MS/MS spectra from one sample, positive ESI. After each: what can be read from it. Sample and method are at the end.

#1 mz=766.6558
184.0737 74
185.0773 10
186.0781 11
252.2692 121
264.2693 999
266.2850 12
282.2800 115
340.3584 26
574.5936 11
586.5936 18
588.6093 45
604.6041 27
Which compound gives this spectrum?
C46H88NO7+; most likely C46H89NO8 as [M+H-H2O]+. No structure assigned. Confidence 0.99. Retention 3634 s.
Assigned peaks: 588.6093 C40H78NO+ (loss of C6H10O6) | 282.2800 C18H36NO+ | 264.2693 C18H34N+ | 252.2692 C17H34N+

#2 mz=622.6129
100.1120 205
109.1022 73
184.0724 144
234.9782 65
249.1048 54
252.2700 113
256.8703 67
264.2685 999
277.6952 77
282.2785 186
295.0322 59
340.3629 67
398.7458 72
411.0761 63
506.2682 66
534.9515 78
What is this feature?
Fragments are those of a ceramide. Mass fits Cer 18:1;O2/22:0, C40H79NO3, as [M+H]+. Retention 3779 s.
Assigned peaks: 282.2785 C18H36NO+ | 264.2685 C18H34N+ | 252.2700 C17H34N+ | 109.1022 C8H13+ | 100.1120 C6H14N+

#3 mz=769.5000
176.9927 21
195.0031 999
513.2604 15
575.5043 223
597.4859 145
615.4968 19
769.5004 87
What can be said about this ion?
C40H75NaO10P+; most likely C40H75O10P as [M+Na]+. No structure assigned. Class: Glycerophospholipids. Confidence 0.95. Retention 2548 s.
Assigned peaks: 769.5004 C40H75NaO10P+ (precursor) | 195.0031 C3H9NaO6P+

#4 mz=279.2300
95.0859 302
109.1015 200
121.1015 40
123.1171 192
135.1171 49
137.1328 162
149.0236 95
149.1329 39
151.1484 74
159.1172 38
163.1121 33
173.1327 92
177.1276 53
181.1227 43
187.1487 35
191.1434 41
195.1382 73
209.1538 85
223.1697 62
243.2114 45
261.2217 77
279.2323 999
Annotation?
Composition C18H31O2+; not identified further. Confidence 1.00. Retention 636 s.
Assigned peaks: 279.2323 C18H31O2+ (precursor) | 261.2217 C18H29O+ (loss of H2O) | 243.2114 C18H27+ (loss of 2 H2O) | 223.1697 C14H23O2+ (loss of C4H8) | 209.1538 C13H21O2+ (loss of C5H10) | 195.1382 C12H19O2+ (loss of C6H12) | 191.1434 C13H19O+ (loss of C5H12O) | 181.1227 C11H17O2+ (loss of C7H14) | 177.1276 C12H17O+ (loss of C6H14O) | 163.1121 C11H15O+ (loss of C7H16O) | 151.1484 C11H19+ (loss of C7H12O2) | 149.1329 C11H17+ (loss of C7H14O2) | 137.1328 C10H17+ (loss of C8H14O2) | 135.1171 C10H15+ (loss of C8H16O2) | 123.1171 C9H15+ (loss of C9H16O2) | 121.1015 C9H13+ (loss of C9H18O2) | 109.1015 C8H13+ (loss of C10H18O2) | 95.0859 C7H11+ (loss of C11H20O2)

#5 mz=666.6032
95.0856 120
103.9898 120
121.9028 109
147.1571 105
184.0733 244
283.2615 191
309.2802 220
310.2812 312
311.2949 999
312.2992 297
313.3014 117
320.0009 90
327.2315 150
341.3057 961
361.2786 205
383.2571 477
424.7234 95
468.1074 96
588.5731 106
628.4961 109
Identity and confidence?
C41H80NO5+; most likely C41H76O5 as [M+NH4]+. No structure assigned. Class: Glycerolipids. Confidence 0.94. Retention 3631 s.
Assigned peaks: 588.5731 C39H74NO2+ (loss of C2H6O3) | 341.3057 C21H41O3+ | 327.2315 C22H31O2+ | 311.2949 C20H39O2+ | 309.2802 C20H37O2+ | 184.0733 C9H12O4+• | 95.0856 C7H11+

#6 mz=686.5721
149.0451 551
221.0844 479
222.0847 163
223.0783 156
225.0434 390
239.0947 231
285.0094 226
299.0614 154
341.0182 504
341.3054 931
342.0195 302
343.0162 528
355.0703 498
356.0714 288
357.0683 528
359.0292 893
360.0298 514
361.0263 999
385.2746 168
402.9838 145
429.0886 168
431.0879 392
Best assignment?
Level 4: C43H76NO5+. Retention 3596 s.
Assigned peaks: 385.2746 C25H37O3+ | 341.3054 C21H41O3+ | 239.0947 C15H13NO2+• | 221.0844 C15H11NO+• | 149.0451 C5H9O5+

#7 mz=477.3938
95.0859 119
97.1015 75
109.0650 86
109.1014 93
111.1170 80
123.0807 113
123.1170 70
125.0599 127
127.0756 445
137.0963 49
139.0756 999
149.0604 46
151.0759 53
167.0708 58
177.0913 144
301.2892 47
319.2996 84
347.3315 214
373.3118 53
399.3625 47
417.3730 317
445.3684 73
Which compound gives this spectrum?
Composition C30H53O4+; not identified further. Confidence 0.99. Retention 1781 s.
Assigned peaks: 445.3684 C29H49O3+ (loss of CH4O) | 417.3730 C28H49O2+ (loss of C2H4O2) | 399.3625 C28H47O+ (loss of C2H6O3) | 373.3118 C25H41O2+ (loss of C5H12O2) | 347.3315 C24H43O+ (loss of C6H10O3) | 319.2996 C22H39O+ (loss of C8H14O3) | 301.2892 C22H37+ (loss of C8H16O4) | 177.0913 C11H13O2+ | 167.0708 C9H11O3+ | 151.0759 C9H11O2+ | 149.0604 C9H9O2+ | 139.0756 C8H11O2+ | 137.0963 C9H13O+ | 127.0756 C7H11O2+ | 125.0599 C7H9O2+ | 123.1170 C9H15+ | 123.0807 C8H11O+ | 111.1170 C8H15+ | 109.1014 C8H13+ | 109.0650 C7H9O+ | 97.1015 C7H13+ | 95.0859 C7H11+

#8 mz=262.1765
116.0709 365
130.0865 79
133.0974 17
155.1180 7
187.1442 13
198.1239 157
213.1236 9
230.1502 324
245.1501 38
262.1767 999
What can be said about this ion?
C11H24N3O4+; most likely C11H23N3O4 as [M+H]+. No structure assigned. Confidence 0.88. Retention 205 s.
Structure candidates for C11H23N3O4 [M+H]+, most likely first: COC(=O)NCCCCNCCCNC(=O)OC (in silico) 22% | not listed 78%
Assigned peaks: 262.1767 C11H24N3O4+ (precursor) | 245.1501 C11H21N2O4+ (loss of NH3) | 230.1502 C10H20N3O3+ (loss of CH4O) | 198.1239 C9H16N3O2+ (loss of C2H8O2) | 133.0974 C5H13N2O2+ (loss of C6H11NO2) | 130.0865 C6H12NO2+ (loss of C5H12N2O2) | 116.0709 C5H10NO2+ (loss of C6H14N2O2)

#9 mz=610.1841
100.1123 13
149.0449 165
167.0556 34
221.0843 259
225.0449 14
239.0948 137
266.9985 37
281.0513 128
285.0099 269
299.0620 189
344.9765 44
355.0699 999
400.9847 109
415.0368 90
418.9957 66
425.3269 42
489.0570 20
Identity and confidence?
No annotation. Retention 483 s.

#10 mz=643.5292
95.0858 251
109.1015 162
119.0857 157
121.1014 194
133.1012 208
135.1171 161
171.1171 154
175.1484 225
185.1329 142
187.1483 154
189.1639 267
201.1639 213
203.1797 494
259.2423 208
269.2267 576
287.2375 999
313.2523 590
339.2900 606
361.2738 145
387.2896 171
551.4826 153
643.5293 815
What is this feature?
C41H71O5+; most likely C41H70O5 as [M+H]+. No structure assigned. Class: Glycerolipids. Confidence 0.99. Retention 3487 s.
Assigned peaks: 643.5293 C41H71O5+ (precursor) | 551.4826 C38H63O2+ (loss of C3H8O3) | 387.2896 C25H39O3+ | 361.2738 C23H37O3+ | 339.2900 C21H39O3+ | 313.2523 C22H33O+ | 287.2375 C20H31O+ | 269.2267 C20H29+ | 259.2423 C19H31+ | 203.1797 C15H23+ | 201.1639 C15H21+ | 189.1639 C14H21+ | 187.1483 C14H19+ | 185.1329 C14H17+ | 175.1484 C13H19+ | 171.1171 C13H15+ | 135.1171 C10H15+ | 133.1012 C10H13+ | 121.1014 C9H13+ | 119.0857 C9H11+ | 109.1015 C8H13+ | 95.0858 C7H11+

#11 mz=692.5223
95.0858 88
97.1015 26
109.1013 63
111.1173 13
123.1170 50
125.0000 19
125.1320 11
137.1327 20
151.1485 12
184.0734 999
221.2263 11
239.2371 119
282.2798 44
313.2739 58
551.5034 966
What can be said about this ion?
Composition C37H75NO8P+; not identified further. Class: Glycerophospholipids. Confidence 1.00. Retention 3288 s.
Assigned peaks: 551.5034 C35H67O4+ (loss of C2H8NO4P) | 313.2739 C19H37O3+ | 282.2798 C18H36NO+ | 239.2371 C16H31O+ | 184.0734 C5H15NO4P+ | 123.1170 C9H15+ | 109.1013 C8H13+ | 95.0858 C7H11+

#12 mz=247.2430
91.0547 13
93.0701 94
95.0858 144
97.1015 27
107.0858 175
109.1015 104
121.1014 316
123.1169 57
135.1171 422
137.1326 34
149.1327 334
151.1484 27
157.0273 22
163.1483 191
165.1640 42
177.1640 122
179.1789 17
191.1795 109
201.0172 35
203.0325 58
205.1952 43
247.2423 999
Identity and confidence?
Composition C18H31+; not identified further. Confidence 1.00. Retention 1412 s.
Assigned peaks: 247.2423 C18H31+ (precursor) | 205.1952 C15H25+ (loss of C3H6) | 191.1795 C14H23+ (loss of C4H8) | 179.1789 C13H23+ (loss of C5H8) | 177.1640 C13H21+ (loss of C5H10) | 165.1640 C12H21+ (loss of C6H10) | 163.1483 C12H19+ (loss of C6H12) | 151.1484 C11H19+ (loss of C7H12) | 149.1327 C11H17+ (loss of C7H14) | 137.1326 C10H17+ (loss of C8H14) | 135.1171 C10H15+ (loss of C8H16) | 123.1169 C9H15+ (loss of C9H16) | 121.1014 C9H13+ (loss of C9H18) | 109.1015 C8H13+ (loss of C10H18) | 107.0858 C8H11+ (loss of C10H20) | 97.1015 C7H13+ (loss of C11H18) | 95.0858 C7H11+ (loss of C11H20) | 93.0701 C7H9+ (loss of C11H22)

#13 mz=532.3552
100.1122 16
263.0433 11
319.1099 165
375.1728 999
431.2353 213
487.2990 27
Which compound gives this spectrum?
Formula only (level 4): C31H50NO4P, [M+H]+. Retention 595 s.
Assigned peaks: 431.2353 C25H36O4P+ (loss of C6H15N) | 375.1728 C21H28O4P+ (loss of C10H23N) | 319.1099 C17H20O4P+

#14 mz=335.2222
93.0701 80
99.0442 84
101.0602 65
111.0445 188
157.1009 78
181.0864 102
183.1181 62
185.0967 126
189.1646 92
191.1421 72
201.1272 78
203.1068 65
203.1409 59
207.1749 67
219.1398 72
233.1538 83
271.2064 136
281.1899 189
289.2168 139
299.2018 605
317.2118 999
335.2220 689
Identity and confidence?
[M+H]+ of C20H30O4. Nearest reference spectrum bicyclo-PGE2, OC(=O)CCCC=CCC1C(=O)CC2C(CCCC)C(=O)CCC12; the fit is partial, so an isomer is as likely. Class: Lipids and lipid-like molecules > Fatty Acyls. Retention 243 s.
Assigned peaks: 335.2220 C20H31O4+ (precursor) | 317.2118 C20H29O3+ (loss of H2O) | 299.2018 C20H27O2+ (loss of 2 H2O) | 289.2168 C19H29O2+ (loss of CH2O2) | 281.1899 C20H25O+ (loss of 3 H2O) | 271.2064 C19H27O+ (loss of CH2O2 + H2O) | 233.1538 C15H21O2+ (loss of C5H10O2) | 203.1068 C13H15O2+ (loss of C7H16O2) | 201.1272 C14H17O+ (loss of C6H14O3) | 183.1181 C14H15+ (loss of C6H16O4)

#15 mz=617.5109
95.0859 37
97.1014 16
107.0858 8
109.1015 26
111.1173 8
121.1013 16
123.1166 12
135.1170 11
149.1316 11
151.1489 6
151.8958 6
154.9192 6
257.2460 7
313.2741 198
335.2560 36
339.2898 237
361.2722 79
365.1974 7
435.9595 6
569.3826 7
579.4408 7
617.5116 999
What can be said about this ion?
Best ion formula, uncertain: C37H70NaO5+. Retention 3608 s.
Assigned peaks: 617.5116 C37H70NaO5+ (precursor) | 361.2722 C21H38NaO3+ | 339.2898 C21H39O3+ | 335.2560 C19H36NaO3+ | 313.2741 C19H37O3+ | 135.1170 C10H15+ | 123.1166 C9H15+ | 121.1013 C9H13+ | 109.1015 C8H13+ | 97.1014 C7H13+ | 95.0859 C7H11+

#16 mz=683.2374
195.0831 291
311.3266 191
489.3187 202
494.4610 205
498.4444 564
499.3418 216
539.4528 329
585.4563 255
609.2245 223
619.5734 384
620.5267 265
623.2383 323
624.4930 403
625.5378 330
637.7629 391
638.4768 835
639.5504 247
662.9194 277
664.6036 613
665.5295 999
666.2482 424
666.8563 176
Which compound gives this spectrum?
Not annotated. Retention 2351 s.

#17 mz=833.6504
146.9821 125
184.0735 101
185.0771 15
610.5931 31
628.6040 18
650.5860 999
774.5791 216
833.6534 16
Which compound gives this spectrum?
C47H91N2NaO6P+; most likely C47H91N2O6P as [M+Na]+. No structure assigned. Class: Sphingolipids. Confidence 0.98. Retention 3573 s.
Assigned peaks: 833.6534 C47H91N2NaO6P+ (precursor) | 774.5791 C44H82NNaO6P+ (loss of C3H9N) | 146.9821 C2H5NaO4P+

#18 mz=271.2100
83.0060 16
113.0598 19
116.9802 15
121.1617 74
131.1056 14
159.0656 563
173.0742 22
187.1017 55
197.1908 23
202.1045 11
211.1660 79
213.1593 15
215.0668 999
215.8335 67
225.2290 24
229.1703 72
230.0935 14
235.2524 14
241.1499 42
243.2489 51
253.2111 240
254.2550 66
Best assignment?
Unassigned. Retention 2054 s.

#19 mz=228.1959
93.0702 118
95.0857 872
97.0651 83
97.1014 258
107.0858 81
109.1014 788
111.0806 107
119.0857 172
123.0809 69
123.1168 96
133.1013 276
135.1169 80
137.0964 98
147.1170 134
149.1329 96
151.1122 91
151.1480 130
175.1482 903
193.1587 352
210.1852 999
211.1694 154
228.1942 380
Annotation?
Composition C13H26NO2+; not identified further. Class: Fatty Acyls. Confidence 1.00. Retention 331 s.
Assigned peaks: 228.1942 C13H26NO2+ (precursor) | 211.1694 C13H23O2+ (loss of NH3) | 210.1852 C13H24NO+ (loss of H2O) | 193.1587 C13H21O+ (loss of H2O + NH3) | 175.1482 C13H19+ (loss of 2 H2O + NH3) | 151.1480 C11H19+ (loss of C2H7NO2) | 151.1122 C10H15O+ (loss of C3H11NO) | 149.1329 C11H17+ (loss of C2H9NO2) | 147.1170 C11H15+ (loss of C2H11NO2) | 135.1169 C10H15+ (loss of C3H11NO2) | 133.1013 C10H13+ (loss of C3H13NO2) | 123.1168 C9H15+ (loss of C4H11NO2) | 123.0809 C8H11O+ (loss of C5H15NO) | 119.0857 C9H11+ (loss of C4H15NO2) | 111.0806 C7H11O+ (loss of C6H15NO) | 109.1014 C8H13+ (loss of C5H13NO2) | 107.0858 C8H11+ (loss of C5H15NO2) | 97.1014 C7H13+ (loss of C6H13NO2) | 97.0651 C6H9O+ (loss of C7H17NO) | 95.0857 C7H11+ (loss of C6H15NO2) | 93.0702 C7H9+ (loss of C6H17NO2)

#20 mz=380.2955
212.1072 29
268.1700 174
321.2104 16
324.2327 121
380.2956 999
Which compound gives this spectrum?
C26H38NO+; most likely C26H37NO as [M+H]+. No structure assigned. Confidence 0.92. Retention 1509 s.
Structure candidates for C26H37NO [M+H]+, most likely first: 2-phenyl-N-(2,4,6-tritert-butylphenyl)acetamide, CC(C)(C)c1cc(C(C)(C)C)c(NC(=O)Cc2ccccc2)c(C(C)(C)C)c1 22% | Cc1ccc(C(=O)Nc2c(C(C)(C)C)cc(C(C)(C)C)cc2C(C)(C)C)cc1 (in silico) 4% | not listed 74%
Assigned peaks: 380.2956 C26H38NO+ (precursor) | 324.2327 C22H30NO+ (loss of C4H8) | 268.1700 C18H22NO+ (loss of C8H16) | 212.1072 C14H14NO+ (loss of C12H24)

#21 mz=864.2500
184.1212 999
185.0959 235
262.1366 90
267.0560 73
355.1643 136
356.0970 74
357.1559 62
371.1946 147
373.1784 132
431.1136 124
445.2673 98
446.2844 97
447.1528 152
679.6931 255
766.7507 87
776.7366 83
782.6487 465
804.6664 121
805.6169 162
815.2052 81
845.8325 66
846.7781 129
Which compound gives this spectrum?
Unknown. Retention 3391 s.

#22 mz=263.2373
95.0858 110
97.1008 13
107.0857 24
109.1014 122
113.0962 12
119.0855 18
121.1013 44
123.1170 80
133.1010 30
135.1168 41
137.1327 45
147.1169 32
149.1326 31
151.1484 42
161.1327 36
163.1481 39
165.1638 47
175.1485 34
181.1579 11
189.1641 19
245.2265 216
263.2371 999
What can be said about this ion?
Composition C18H31O+; not identified further. Class: Fatty Acyls. Confidence 1.00. Retention 1219 s.
Assigned peaks: 263.2371 C18H31O+ (precursor) | 245.2265 C18H29+ (loss of H2O) | 189.1641 C14H21+ (loss of C4H10O) | 175.1485 C13H19+ (loss of C5H12O) | 165.1638 C12H21+ (loss of C6H10O) | 163.1481 C12H19+ (loss of C6H12O) | 161.1327 C12H17+ (loss of C6H14O) | 151.1484 C11H19+ (loss of C7H12O) | 149.1326 C11H17+ (loss of C7H14O) | 147.1169 C11H15+ (loss of C7H16O) | 137.1327 C10H17+ (loss of C8H14O) | 135.1168 C10H15+ (loss of C8H16O) | 133.1010 C10H13+ (loss of C8H18O) | 123.1170 C9H15+ (loss of C9H16O) | 121.1013 C9H13+ (loss of C9H18O) | 119.0855 C9H11+ (loss of C9H20O) | 113.0962 C7H13O+ (loss of C11H18) | 109.1014 C8H13+ (loss of C10H18O) | 107.0857 C8H11+ (loss of C10H20O) | 97.1008 C7H13+ (loss of C11H18O) | 95.0858 C7H11+ (loss of C11H20O)

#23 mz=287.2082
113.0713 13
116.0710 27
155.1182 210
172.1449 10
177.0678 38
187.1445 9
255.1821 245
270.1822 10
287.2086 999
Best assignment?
Best formula C13H26N4O3 as [M+H]+; not identified further. Retention 226 s.
Assigned peaks: 287.2086 C13H27N4O3+ (precursor) | 270.1822 C13H24N3O3+ (loss of NH3) | 255.1821 C12H23N4O2+ (loss of CH4O) | 172.1449 C8H18N3O+ (loss of C5H9NO2) | 155.1182 C8H15N2O+ (loss of C5H12N2O2) | 116.0710 C5H10NO2+ (loss of C8H17N3O) | 113.0713 C5H9N2O+ (loss of C8H18N2O2)

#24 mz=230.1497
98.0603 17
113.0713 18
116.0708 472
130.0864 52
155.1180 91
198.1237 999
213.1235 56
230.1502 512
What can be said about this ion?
Composition C10H20N3O3+; not identified further. Confidence 0.98. Retention 234 s.
Assigned peaks: 230.1502 C10H20N3O3+ (precursor) | 213.1235 C10H17N2O3+ (loss of NH3) | 198.1237 C9H16N3O2+ (loss of CH4O) | 155.1180 C8H15N2O+ (loss of C2H5NO2) | 130.0864 C6H12NO2+ (loss of C4H8N2O) | 116.0708 C5H10NO2+ (loss of C5H10N2O)

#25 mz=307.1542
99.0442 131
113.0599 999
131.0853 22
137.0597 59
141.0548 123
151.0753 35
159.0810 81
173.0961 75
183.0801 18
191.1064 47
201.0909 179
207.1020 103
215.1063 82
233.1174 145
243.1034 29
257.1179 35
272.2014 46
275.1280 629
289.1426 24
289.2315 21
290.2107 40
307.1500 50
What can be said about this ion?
Best ion formula, uncertain: C17H23O5+. Confidence 0.74. Retention 341 s.
Assigned peaks: 275.1280 C16H19O4+ (loss of CH4O) | 233.1174 C14H17O3+ (loss of C3H6O2) | 215.1063 C14H15O2+ (loss of C3H8O3) | 207.1020 C12H15O3+ (loss of C5H8O2) | 201.0909 C13H13O2+ (loss of C4H10O3) | 191.1064 C12H15O2+ (loss of C5H8O3) | 173.0961 C12H13O+ (loss of C5H10O4) | 159.0810 C11H11O+ (loss of C6H12O4) | 141.0548 C7H9O3+ (loss of C10H14O2) | 137.0597 C8H9O2+ (loss of C9H14O3) | 113.0599 C6H9O2+ (loss of C11H14O3) | 99.0442 C5H7O2+

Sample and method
Organism or sample type: Mus musculus
Instrument: LTQ Orbitrap Velos
Study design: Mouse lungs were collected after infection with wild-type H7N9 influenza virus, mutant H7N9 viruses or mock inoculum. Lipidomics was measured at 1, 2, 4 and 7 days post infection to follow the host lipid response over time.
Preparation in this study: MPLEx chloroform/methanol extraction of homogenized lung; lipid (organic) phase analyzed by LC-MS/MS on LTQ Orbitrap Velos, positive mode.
Run details: material: lung; method: lipidomics LC-MS/MS positive mode, LTQ Orbitrap Velos; time: 4 days
Study: Mouse lung lipidome response to a wild type infectious clone of H7N9 Influenza virus and mutants
Tags: omics, lipidomics, H7N9
Accession: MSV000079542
